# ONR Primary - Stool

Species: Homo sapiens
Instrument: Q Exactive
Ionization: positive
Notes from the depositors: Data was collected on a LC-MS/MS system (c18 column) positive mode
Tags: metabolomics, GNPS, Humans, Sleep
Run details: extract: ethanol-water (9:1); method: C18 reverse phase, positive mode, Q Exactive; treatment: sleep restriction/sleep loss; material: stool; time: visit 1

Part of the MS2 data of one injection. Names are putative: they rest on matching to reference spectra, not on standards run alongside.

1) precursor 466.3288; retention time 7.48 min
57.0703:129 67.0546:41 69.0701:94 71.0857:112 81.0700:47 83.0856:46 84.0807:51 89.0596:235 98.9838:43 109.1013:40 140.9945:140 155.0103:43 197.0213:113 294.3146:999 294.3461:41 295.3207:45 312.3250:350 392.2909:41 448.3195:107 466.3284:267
Likely formula C23H48NO6P ([M+H]+, ion C23H49NO6P+). Confidence 0.94.
Fragment ions: 57.0703: C4H9+ | 67.0546: C5H7+ | 69.0701: C5H9+ | 71.0857: C5H11+ | 81.0700: C6H9+ | 83.0856: C6H11+ | 84.0807: C5H10N+ | 98.9838: H4O4P+ | 109.1013: C8H13+ | 140.9945: C2H6O5P+ | 155.0103: C3H8O5P+ | 197.0213: C5H10O6P+ | 294.3146: C20H40N+ | 312.3250: C20H42NO+ | 392.2909: C20H43NO4P+ | 448.3195: C23H47NO5P+ | 466.3284: C23H49NO6P+ precursor

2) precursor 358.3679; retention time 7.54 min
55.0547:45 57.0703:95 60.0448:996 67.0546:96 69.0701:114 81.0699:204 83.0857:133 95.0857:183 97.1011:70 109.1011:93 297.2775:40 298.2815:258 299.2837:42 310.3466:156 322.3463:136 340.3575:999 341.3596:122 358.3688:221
Likely formula C22H47NO2 ([M+H]+, ion C22H48NO2+). Confidence 0.99.
Fragment ions: 55.0547: C4H7+ | 57.0703: C4H9+ | 60.0448: C2H6NO+ | 67.0546: C5H7+ | 69.0701: C5H9+ | 81.0699: C6H9+ | 83.0857: C6H11+ | 95.0857: C7H11+ | 97.1011: C7H13+ | 109.1011: C8H13+ | 310.3466: C21H44N+ | 322.3463: C22H44N+ | 340.3575: C22H46NO+ | 358.3688: C22H48NO2+ precursor

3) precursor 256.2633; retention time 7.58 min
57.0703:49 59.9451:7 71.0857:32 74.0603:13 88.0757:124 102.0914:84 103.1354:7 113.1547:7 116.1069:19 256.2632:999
C16H33NO, [M+H]+: Palmitamide or an isomer (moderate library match). CCCCCCCCCCCCCCCC(N)=O Chain isomers are possible.
Fragment ions: 57.0703: C4H9+ | 71.0857: C5H11+ | 74.0603: C3H8NO+ | 88.0757: C4H10NO+ | 102.0914: C5H12NO+ | 116.1069: C6H14NO+ | 256.2632: C16H34NO+ precursor

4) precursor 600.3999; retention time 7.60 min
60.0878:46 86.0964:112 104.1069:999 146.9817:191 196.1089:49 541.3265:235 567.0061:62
Likely formula C30H60NO7P ([M+Na]+, ion C30H60NNaO7P+). Confidence 0.98.
Fragment ions: 86.0964: C5H12N+ | 104.1069: C5H14NO+ | 146.9817: C2H5NaO4P+ | 541.3265: C27H51NaO7P+

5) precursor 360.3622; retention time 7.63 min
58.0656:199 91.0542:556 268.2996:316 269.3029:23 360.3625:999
Composition C25H46N+; not identified further. Class: Benzene and substituted derivatives. Confidence 1.00.
Fragment ions: 58.0656: C3H8N+ | 91.0542: C7H7+ | 268.2996: C18H38N+ | 360.3625: C25H46N+ precursor

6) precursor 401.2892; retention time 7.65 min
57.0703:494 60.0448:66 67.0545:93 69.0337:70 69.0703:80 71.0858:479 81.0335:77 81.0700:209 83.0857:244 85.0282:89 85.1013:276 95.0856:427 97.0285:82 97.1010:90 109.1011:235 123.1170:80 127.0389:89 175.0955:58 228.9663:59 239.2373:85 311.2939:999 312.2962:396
Best ion formula, uncertain: C22H41O6+. Confidence 0.89.
Fragment ions: 57.0703: C4H9+ | 67.0545: C5H7+ | 69.0337: C4H5O+ | 69.0703: C5H9+ | 71.0858: C5H11+ | 81.0335: C5H5O+ | 81.0700: C6H9+ | 83.0857: C6H11+ | 85.0282: C4H5O2+ | 85.1013: C6H13+ | 95.0856: C7H11+ | 97.0285: C5H5O2+ | 97.1010: C7H13+ | 109.1011: C8H13+ | 123.1170: C9H15+ | 127.0389: C6H7O3+ | 175.0955: C8H15O4+ | 239.2373: C16H31O+ | 311.2939: C20H39O2+

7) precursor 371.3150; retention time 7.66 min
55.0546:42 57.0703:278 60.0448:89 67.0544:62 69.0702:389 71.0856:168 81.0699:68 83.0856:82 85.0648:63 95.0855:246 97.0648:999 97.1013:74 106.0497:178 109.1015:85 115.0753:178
Likely formula C22H42O4 ([M+H]+, ion C22H43O4+). Confidence 0.85.
Fragment ions: 55.0546: C4H7+ | 57.0703: C4H9+ | 67.0544: C5H7+ | 69.0702: C5H9+ | 71.0856: C5H11+ | 81.0699: C6H9+ | 83.0856: C6H11+ | 85.0648: C5H9O+ | 95.0855: C7H11+ | 97.0648: C6H9O+ | 97.1013: C7H13+ | 109.1015: C8H13+ | 115.0753: C6H11O2+

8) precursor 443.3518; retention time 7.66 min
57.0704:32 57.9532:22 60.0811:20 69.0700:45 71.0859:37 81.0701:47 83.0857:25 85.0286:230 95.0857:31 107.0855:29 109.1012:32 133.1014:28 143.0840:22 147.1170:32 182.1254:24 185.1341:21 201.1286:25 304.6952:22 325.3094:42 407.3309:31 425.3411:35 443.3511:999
Best ion formula, uncertain: C29H47O3+. Confidence 0.71.
Fragment ions: 57.0704: C4H9+ | 69.0700: C5H9+ | 71.0859: C5H11+ | 81.0701: C6H9+ | 83.0857: C6H11+ | 85.0286: C4H5O2+ | 95.0857: C7H11+ | 107.0855: C8H11+ | 109.1012: C8H13+ | 133.1014: C10H13+ | 147.1170: C11H15+ | 325.3094: C21H41O2+ | 407.3309: C29H43O+ | 425.3411: C29H45O2+ | 443.3511: C29H47O3+ precursor

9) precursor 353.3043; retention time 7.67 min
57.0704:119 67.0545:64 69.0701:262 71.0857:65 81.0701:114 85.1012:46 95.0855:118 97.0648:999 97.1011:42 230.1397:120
Composition C22H41O3+; not identified further. Confidence 1.00.
Fragment ions: 57.0704: C4H9+ | 67.0545: C5H7+ | 69.0701: C5H9+ | 71.0857: C5H11+ | 81.0701: C6H9+ | 85.1012: C6H13+ | 95.0855: C7H11+ | 97.0648: C6H9O+ | 97.1011: C7H13+

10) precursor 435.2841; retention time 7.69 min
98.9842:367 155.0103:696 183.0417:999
Not annotated.

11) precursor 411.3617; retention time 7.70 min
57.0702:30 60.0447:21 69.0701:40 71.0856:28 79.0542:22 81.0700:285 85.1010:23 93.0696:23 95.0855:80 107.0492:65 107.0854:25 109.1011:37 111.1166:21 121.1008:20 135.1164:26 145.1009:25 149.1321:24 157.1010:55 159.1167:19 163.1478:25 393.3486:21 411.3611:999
Composition C29H47O+; not identified further. Confidence 1.00.
Fragment ions: 57.0702: C4H9+ | 69.0701: C5H9+ | 71.0856: C5H11+ | 79.0542: C6H7+ | 81.0700: C6H9+ | 85.1010: C6H13+ | 93.0696: C7H9+ | 95.0855: C7H11+ | 107.0492: C7H7O+ | 107.0854: C8H11+ | 109.1011: C8H13+ | 111.1166: C8H15+ | 121.1008: C9H13+ | 135.1164: C10H15+ | 145.1009: C11H13+ | 149.1321: C11H17+ | 157.1010: C12H13+ | 159.1167: C12H15+ | 163.1478: C12H19+ | 411.3611: C29H47O+ precursor

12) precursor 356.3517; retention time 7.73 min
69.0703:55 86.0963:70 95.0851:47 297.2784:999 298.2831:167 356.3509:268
Composition C22H46NO2+; not identified further. Confidence 0.94.
Ranked candidates for C22H46NO2 [M]+: 2-heptadecanoyloxyethyl(trimethyl)azanium, CCCCCCCCCCCCCCCCC(=O)OCC[N+](C)(C)C (6%) | CCCCCCCCCCCCCCCC(=O)OC(C)C[N+](C)(C)C (in silico) (5%) | 3-hexadecanoyloxypropyl(trimethyl)azanium, CCCCCCCCCCCCCCCC(=O)OCCC[N+](C)(C)C (4%) | none of these (85%)
Fragment ions: 69.0703: C5H9+ | 86.0963: C5H12N+ | 95.0851: C7H11+ | 297.2784: C19H37O2+ | 356.3509: C22H46NO2+ precursor

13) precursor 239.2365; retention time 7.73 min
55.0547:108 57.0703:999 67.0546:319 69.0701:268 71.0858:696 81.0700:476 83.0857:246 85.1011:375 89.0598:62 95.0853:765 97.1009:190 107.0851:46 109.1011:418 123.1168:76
Composition C16H31O+; not identified further. Confidence 1.00.
Fragment ions: 55.0547: C4H7+ | 57.0703: C4H9+ | 67.0546: C5H7+ | 69.0701: C5H9+ | 71.0858: C5H11+ | 81.0700: C6H9+ | 83.0857: C6H11+ | 85.1011: C6H13+ | 95.0853: C7H11+ | 97.1009: C7H13+ | 107.0851: C8H11+ | 109.1011: C8H13+ | 123.1168: C9H15+

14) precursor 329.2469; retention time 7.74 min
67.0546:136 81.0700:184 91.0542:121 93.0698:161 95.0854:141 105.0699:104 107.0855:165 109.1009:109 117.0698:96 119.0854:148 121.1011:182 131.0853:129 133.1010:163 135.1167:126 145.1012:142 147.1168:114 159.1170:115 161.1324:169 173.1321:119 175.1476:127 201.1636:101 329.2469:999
Composition C22H33O2+; not identified further. Class: Fatty Acyls. Confidence 1.00.
Fragment ions: 67.0546: C5H7+ | 81.0700: C6H9+ | 91.0542: C7H7+ | 93.0698: C7H9+ | 95.0854: C7H11+ | 105.0699: C8H9+ | 107.0855: C8H11+ | 109.1009: C8H13+ | 117.0698: C9H9+ | 119.0854: C9H11+ | 121.1011: C9H13+ | 131.0853: C10H11+ | 133.1010: C10H13+ | 135.1167: C10H15+ | 145.1012: C11H13+ | 147.1168: C11H15+ | 159.1170: C12H15+ | 161.1324: C12H17+ | 173.1321: C13H17+ | 175.1476: C13H19+ | 201.1636: C15H21+ | 329.2469: C22H33O2+ precursor

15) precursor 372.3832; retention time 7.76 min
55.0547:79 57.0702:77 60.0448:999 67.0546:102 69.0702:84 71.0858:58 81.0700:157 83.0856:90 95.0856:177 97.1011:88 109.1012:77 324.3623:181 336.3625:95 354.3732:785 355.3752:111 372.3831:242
Likely formula C23H49NO2 ([M+H]+, ion C23H50NO2+). Confidence 0.99.
Fragment ions: 55.0547: C4H7+ | 57.0702: C4H9+ | 60.0448: C2H6NO+ | 67.0546: C5H7+ | 69.0702: C5H9+ | 71.0858: C5H11+ | 81.0700: C6H9+ | 83.0856: C6H11+ | 95.0856: C7H11+ | 97.1011: C7H13+ | 109.1012: C8H13+ | 324.3623: C22H46N+ | 336.3625: C23H46N+ | 354.3732: C23H48NO+ | 372.3831: C23H50NO2+ precursor

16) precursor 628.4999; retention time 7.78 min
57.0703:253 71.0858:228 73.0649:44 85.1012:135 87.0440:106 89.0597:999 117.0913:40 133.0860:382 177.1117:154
Likely formula C32H66O10 ([M+NH4]+, ion C32H70NO10+). Class: Organooxygen compounds. Confidence 0.96.
Ranked candidates for C32H66O10 [M+NH4]+: CCCCCCCCCCCCCCOCCOCCOCCOCCOCCOCCOCCOCCOCCO (50%) | none of these (50%)
Fragment ions: 57.0703: C4H9+ | 71.0858: C5H11+ | 73.0649: C4H9O+ | 85.1012: C6H13+ | 87.0440: C4H7O2+ | 89.0597: C4H9O2+ | 117.0913: C6H13O2+ | 133.0860: C6H13O3+ | 177.1117: C8H17O4+

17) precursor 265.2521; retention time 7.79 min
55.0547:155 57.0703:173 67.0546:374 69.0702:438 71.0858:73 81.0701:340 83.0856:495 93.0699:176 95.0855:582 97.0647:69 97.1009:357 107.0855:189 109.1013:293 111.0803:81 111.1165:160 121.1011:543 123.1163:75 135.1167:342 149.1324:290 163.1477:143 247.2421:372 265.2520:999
Composition C18H33O+; not identified further. Class: Fatty Acyls. Confidence 1.00.
Fragment ions: 55.0547: C4H7+ | 57.0703: C4H9+ | 67.0546: C5H7+ | 69.0702: C5H9+ | 71.0858: C5H11+ | 81.0701: C6H9+ | 83.0856: C6H11+ | 93.0699: C7H9+ | 95.0855: C7H11+ | 97.0647: C6H9O+ | 97.1009: C7H13+ | 107.0855: C8H11+ | 109.1013: C8H13+ | 111.0803: C7H11O+ | 111.1165: C8H15+ | 121.1011: C9H13+ | 123.1163: C9H15+ | 135.1167: C10H15+ | 149.1324: C11H17+ | 163.1477: C12H19+ | 247.2421: C18H31+ | 265.2520: C18H33O+ precursor

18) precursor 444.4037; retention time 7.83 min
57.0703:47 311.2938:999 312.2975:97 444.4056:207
Formula only (level 4): ion C26H54NO4+; adduct uncertain.
Fragment ions: 57.0703: C4H9+ | 311.2938: C20H39O2+ | 444.4056: C26H54NO4+ precursor

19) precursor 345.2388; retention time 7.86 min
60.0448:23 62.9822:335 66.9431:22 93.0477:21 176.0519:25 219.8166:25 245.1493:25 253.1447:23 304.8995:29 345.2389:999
No confident match or formula.

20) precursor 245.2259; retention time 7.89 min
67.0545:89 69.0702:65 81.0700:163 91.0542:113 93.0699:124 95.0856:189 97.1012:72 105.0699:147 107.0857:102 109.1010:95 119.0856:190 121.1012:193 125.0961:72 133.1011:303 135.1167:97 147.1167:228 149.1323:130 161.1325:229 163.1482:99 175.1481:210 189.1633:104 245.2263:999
Composition C18H29+; not identified further. Confidence 1.00.
Fragment ions: 67.0545: C5H7+ | 69.0702: C5H9+ | 81.0700: C6H9+ | 91.0542: C7H7+ | 93.0699: C7H9+ | 95.0856: C7H11+ | 97.1012: C7H13+ | 105.0699: C8H9+ | 107.0857: C8H11+ | 109.1010: C8H13+ | 119.0856: C9H11+ | 121.1012: C9H13+ | 133.1011: C10H13+ | 135.1167: C10H15+ | 147.1167: C11H15+ | 149.1323: C11H17+ | 161.1325: C12H17+ | 163.1482: C12H19+ | 175.1481: C13H19+ | 189.1633: C14H21+ | 245.2263: C18H29+ precursor

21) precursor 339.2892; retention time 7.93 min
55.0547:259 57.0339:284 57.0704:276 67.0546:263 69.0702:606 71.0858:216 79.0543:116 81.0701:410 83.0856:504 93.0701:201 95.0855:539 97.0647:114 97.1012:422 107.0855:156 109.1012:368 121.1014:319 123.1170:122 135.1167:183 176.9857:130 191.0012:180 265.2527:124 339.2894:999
Composition C21H39O3+; not identified further. Class: Glycerolipids. Confidence 1.00.
Fragment ions: 55.0547: C4H7+ | 57.0339: C3H5O+ | 57.0704: C4H9+ | 67.0546: C5H7+ | 69.0702: C5H9+ | 71.0858: C5H11+ | 79.0543: C6H7+ | 81.0701: C6H9+ | 83.0856: C6H11+ | 93.0701: C7H9+ | 95.0855: C7H11+ | 97.0647: C6H9O+ | 97.1012: C7H13+ | 107.0855: C8H11+ | 109.1012: C8H13+ | 121.1014: C9H13+ | 123.1170: C9H15+ | 135.1167: C10H15+ | 265.2527: C18H33O+ | 339.2894: C21H39O3+ precursor

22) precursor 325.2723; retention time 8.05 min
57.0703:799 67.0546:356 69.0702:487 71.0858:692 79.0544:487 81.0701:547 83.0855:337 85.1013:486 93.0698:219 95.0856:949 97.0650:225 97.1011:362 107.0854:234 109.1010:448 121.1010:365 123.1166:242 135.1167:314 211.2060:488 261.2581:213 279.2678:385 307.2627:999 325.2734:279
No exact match. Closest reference: FA 16:1 ([M+H-H2O]+ 237.2213), shifted by +88.0524 (+C4H8O2). That gives C20H37O3+. The formula is firmer than the structure.
Fragment ions: 57.0703: C4H9+ | 67.0546: C5H7+ | 69.0702: C5H9+ | 71.0858: C5H11+ | 79.0544: C6H7+ | 81.0701: C6H9+ | 83.0855: C6H11+ | 85.1013: C6H13+ | 93.0698: C7H9+ | 95.0856: C7H11+ | 97.0650: C6H9O+ | 97.1011: C7H13+ | 107.0854: C8H11+ | 109.1010: C8H13+ | 121.1010: C9H13+ | 123.1166: C9H15+ | 135.1167: C10H15+ | 307.2627: C20H35O2+ | 325.2734: C20H37O3+ precursor

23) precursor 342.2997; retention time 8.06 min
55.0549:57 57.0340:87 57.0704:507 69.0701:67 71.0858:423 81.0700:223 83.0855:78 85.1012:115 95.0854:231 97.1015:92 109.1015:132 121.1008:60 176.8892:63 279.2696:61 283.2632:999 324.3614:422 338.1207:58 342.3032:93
Composition C20H40NO3+; not identified further. Confidence 0.98.
Fragment ions: 55.0549: C4H7+ | 57.0340: C3H5O+ | 57.0704: C4H9+ | 69.0701: C5H9+ | 71.0858: C5H11+ | 81.0700: C6H9+ | 83.0855: C6H11+ | 85.1012: C6H13+ | 95.0854: C7H11+ | 97.1015: C7H13+ | 109.1015: C8H13+ | 121.1008: C9H13+ | 283.2632: C18H35O2+ | 342.3032: C20H40NO3+ precursor

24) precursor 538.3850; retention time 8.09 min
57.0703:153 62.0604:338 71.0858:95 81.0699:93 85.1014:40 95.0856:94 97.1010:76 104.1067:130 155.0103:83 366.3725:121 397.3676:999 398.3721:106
Fragments are those of a lysophosphatidylethanolamine. Mass fits LPE 22:0, C27H56NO7P, as [M+H]+.
Fragment ions: 57.0703: C4H9+ | 62.0604: C2H8NO+ | 71.0858: C5H11+ | 81.0699: C6H9+ | 85.1014: C6H13+ | 95.0856: C7H11+ | 97.1010: C7H13+ | 155.0103: C3H8O5P+ | 366.3725: C24H48NO+ | 397.3676: C25H49O3+

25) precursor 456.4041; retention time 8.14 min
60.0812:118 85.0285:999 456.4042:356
CAR 20:0, C27H53NO4, [M+H]+; acylcarnitine by its class-specific fragments.
Fragment ions: 60.0812: C3H10N+ | 85.0285: C4H5O2+ | 456.4042: C27H54NO4+ precursor
